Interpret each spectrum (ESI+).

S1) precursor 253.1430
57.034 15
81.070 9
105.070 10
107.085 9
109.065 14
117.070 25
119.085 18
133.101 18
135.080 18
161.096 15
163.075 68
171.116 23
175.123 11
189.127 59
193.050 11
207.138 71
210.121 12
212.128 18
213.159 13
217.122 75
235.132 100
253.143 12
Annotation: C14H21O4+; most likely C14H20O4 as [M+H]+. No structure assigned. Observed at 3.5 min.
Peak assignments: 57.034 C3H5O+; 81.070 C6H9+; 105.070 C8H9+; 107.085 C8H11+; 109.065 C7H9O+; 117.070 C9H9+; 119.085 C9H11+; 133.101 C10H13+; 135.080 C9H11O+; 161.096 C11H13O+ loss of C3H8O3; 163.075 C10H11O2+ loss of C4H10O2; 171.116 C13H15+ loss of CH6O4; 189.127 C13H17O+ loss of CH2O2 + H2O; 207.138 C13H19O2+ loss of CH2O2; 217.122 C14H17O2+ loss of 2 H2O; 235.132 C14H19O3+ loss of H2O; 253.143 C14H21O4+ precursor

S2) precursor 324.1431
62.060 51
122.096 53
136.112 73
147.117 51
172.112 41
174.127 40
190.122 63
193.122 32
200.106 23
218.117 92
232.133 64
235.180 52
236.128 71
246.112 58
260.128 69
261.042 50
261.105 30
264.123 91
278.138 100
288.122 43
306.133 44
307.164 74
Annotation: C16H22NO6+; most likely C16H21NO6 as [M+H]+. No structure assigned. Observed at 3.5 min.
Peak assignments: 62.060 C2H8NO+; 122.096 C8H12N+; 136.112 C9H14N+; 147.117 C11H15+; 172.112 C12H14N+; 174.127 C12H16N+; 190.122 C12H16NO+; 193.122 C12H17O2+; 200.106 C13H14NO+; 218.117 C13H16NO2+; 232.133 C14H18NO2+ loss of C2H4O4; 236.128 C13H18NO3+ loss of C3H4O3; 246.112 C14H16NO3+ loss of C2H6O3; 260.128 C15H18NO3+ loss of CH2O2 + H2O; 264.123 C14H18NO4+ loss of C2H4O2; 278.138 C15H20NO4+ loss of CH2O2; 288.122 C16H18NO4+ loss of 2 H2O; 306.133 C16H20NO5+ loss of H2O

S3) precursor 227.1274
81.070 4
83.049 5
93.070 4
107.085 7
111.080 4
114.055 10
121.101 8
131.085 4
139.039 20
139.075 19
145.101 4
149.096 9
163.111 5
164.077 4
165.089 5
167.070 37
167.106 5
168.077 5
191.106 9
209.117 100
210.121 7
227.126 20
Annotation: C12H19O4+; most likely C12H18O4 as [M+H]+. No structure assigned. Class: Pyrans. Observed at 3.5 min.
Peak assignments: 83.049 C5H7O+; 93.070 C7H9+; 107.085 C8H11+; 121.101 C9H13+; 139.039 C7H7O3+ loss of C5H12O; 139.075 C8H11O2+ loss of C4H8O2; 149.096 C10H13O+ loss of C2H6O3; 163.111 C11H15O+ loss of CH2O2 + H2O; 167.070 C9H11O3+ loss of C3H8O; 167.106 C10H15O2+ loss of C2H4O2; 191.106 C12H15O2+ loss of 2 H2O; 209.117 C12H17O3+ loss of H2O; 227.126 C12H19O4+ precursor
Candidates for C12H18O4 [M+H]+, with the chance of each: Scopupyrone, COc1cc(C(C)CC(C)O)oc(=O)c1C (31%); something else (69%)

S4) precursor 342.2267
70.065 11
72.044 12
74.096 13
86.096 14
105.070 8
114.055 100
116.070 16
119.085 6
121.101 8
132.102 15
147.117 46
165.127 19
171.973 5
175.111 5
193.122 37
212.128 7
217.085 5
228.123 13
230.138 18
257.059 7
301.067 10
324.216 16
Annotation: C18H32NO5+; most likely C18H31NO5 as [M+H]+. No structure assigned. Observed at 3.5 min.
Peak assignments: 70.065 C4H8N+; 72.044 C3H6NO+; 74.096 C4H12N+; 86.096 C5H12N+; 105.070 C8H9+; 114.055 C5H8NO2+; 116.070 C5H10NO2+; 119.085 C9H11+; 121.101 C9H13+; 132.102 C6H14NO2+; 147.117 C11H15+; 165.127 C11H17O+; 175.111 C12H15O+; 193.122 C12H17O2+; 212.128 C11H18NO3+; 228.123 C11H18NO4+; 230.138 C11H20NO4+; 324.216 C18H30NO4+ loss of H2O

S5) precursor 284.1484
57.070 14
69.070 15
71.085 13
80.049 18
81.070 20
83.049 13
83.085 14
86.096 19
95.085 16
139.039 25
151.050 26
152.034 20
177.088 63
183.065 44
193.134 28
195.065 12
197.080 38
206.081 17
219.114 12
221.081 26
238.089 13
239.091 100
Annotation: Composition C14H22NO5+; not identified further. Observed at 3.5 min.
Peak assignments: 57.070 C4H9+; 69.070 C5H9+; 71.085 C5H11+; 81.070 C6H9+; 83.049 C5H7O+; 83.085 C6H11+; 95.085 C7H11+; 139.039 C7H7O3+; 152.034 C7H6NO3+; 183.065 C9H11O4+; 195.065 C10H11O4+ loss of C4H11NO; 197.080 C10H13O4+ loss of C4H9NO; 206.081 C11H12NO3+ loss of C3H10O2; 221.081 C12H13O4+ loss of C2H9NO; 239.091 C12H15O5+ loss of C2H7N

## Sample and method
Sample origin: Alternaria
Instrument: Q Exactive
Preparation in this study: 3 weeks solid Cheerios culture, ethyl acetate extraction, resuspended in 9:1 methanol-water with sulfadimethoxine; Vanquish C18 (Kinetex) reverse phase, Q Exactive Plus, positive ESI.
Extract: ethyl acetate
Method: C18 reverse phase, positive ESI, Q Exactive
Material: fungal culture extract
Time: 3 weeks
Dataset: Chemical and Genetic Fungal Diversity
